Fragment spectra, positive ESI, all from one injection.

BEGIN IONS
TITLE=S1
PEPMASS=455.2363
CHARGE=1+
84.0814 148 C5H10N+
110.0717 308 C5H8N3+
129.1025 280 C6H13N2O+
130.1059 14
139.0867 16
141.1024 35
150.0664 21
156.0770 999 C6H10N3O2+
157.0803 48
168.1134 25
169.0974 18
186.1239 88 C8H16N3O2+
191.0816 40
195.0879 63
213.0984 232 C8H13N4O3+
219.2686 16
219.2708 26
219.2753 16
224.1145 14
225.1348 27
234.0987 15
235.0827 60 C10H11N4O3+
242.1137 18
252.1093 56 C10H14N5O3+
266.1137 18
270.1198 399 C10H16N5O4+ (loss of C8H15N3O2)
271.1232 30
271.1402 35
283.1402 17
300.1668 32
318.1774 69 C12H24N5O5+ (loss of C6H7N3O)
398.2150 33
403.1728 49
409.2309 31
437.2257 28
455.2363 237 precursor
END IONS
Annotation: Likely formula C18H30N8O6 ([M+H]+, ion C18H31N8O6+). Estimated probability 1.00. Observed at 1.3 min.

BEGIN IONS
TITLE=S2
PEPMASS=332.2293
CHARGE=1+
70.0659 17
84.0814 700 C5H10N+
84.9603 12
85.0847 31
101.1078 71 C5H13N2+
110.0717 103 C5H8N3+
129.1025 999 C6H13N2O+
130.0865 209 C6H12NO2+
130.1058 45
139.0868 15
141.1024 41 C7H13N2O+ (loss of C7H17N3O3)
147.1130 275 C6H15N2O2+ (loss of C8H15N3O2)
148.1163 15
156.0769 12
168.1134 14
169.0974 56 C8H13N2O2+ (loss of C6H17N3O2)
175.1192 22
186.1239 226 C8H16N3O2+ (loss of C6H14N2O2)
187.1079 24
187.1272 11
198.9959 11
204.1345 206 C8H18N3O3+ (loss of C6H12N2O)
221.0571 26
224.1143 13
232.9284 19
257.0013 27
275.2080 13
286.0279 50
288.0248 12
303.3294 11
314.2188 35
315.2029 15
332.2294 209 precursor
END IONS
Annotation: Composition C14H30N5O4+; not identified further. Estimated probability 1.00. Observed at 1.3 min.

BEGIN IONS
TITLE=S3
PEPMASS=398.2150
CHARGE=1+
84.0814 580 C5H10N+
84.9603 23
101.1078 45 C5H13N2+
110.0717 383 C5H8N3+
129.1025 210 C6H13N2O+
138.0663 18
141.1024 33
156.0769 999 C6H10N3O2+
157.0803 39
167.0929 24
168.1133 24
176.1184 16
178.0613 18
195.0879 104 C8H11N4O2+
213.0984 369 C8H13N4O3+ (loss of C8H15N3O2)
214.1017 20
219.0563 40
221.1399 17
224.1143 22
225.1348 15
226.1188 19
234.0987 20
235.0827 31
243.1454 38
244.1293 30
252.1093 49 C10H14N5O3+ (loss of C6H14N2O2)
253.0933 28
261.1559 319 C10H21N4O4+ (loss of C6H7N3O)
262.1593 28
270.1198 356 C10H16N5O4+ (loss of C6H12N2O)
271.1231 31
280.1042 33
352.2094 29
380.2043 46 C16H26N7O4+ (loss of H2O)
381.1884 20
398.2148 374 precursor
END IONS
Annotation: Likely formula C16H27N7O5 ([M+H]+, ion C16H28N7O5+). Likely class: Polypeptides. Estimated probability 1.00. Observed at 1.3 min.
Candidates for C16H27N7O5 [M+H]+, with the chance of each: NCCCCC(N)C(=O)NCC(=O)NCC(=O)NC(Cc1cnc[nH]1)C(=O)O (in silico) 24% | something else 76%

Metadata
Source: Vipera
Mass spectrometer: Q Exactive HF
Preparation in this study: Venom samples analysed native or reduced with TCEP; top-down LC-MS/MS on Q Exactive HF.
Sample: material: venom; treatment: native (not reduced)
Dataset: Top-down venomics of 12 turkish viper species
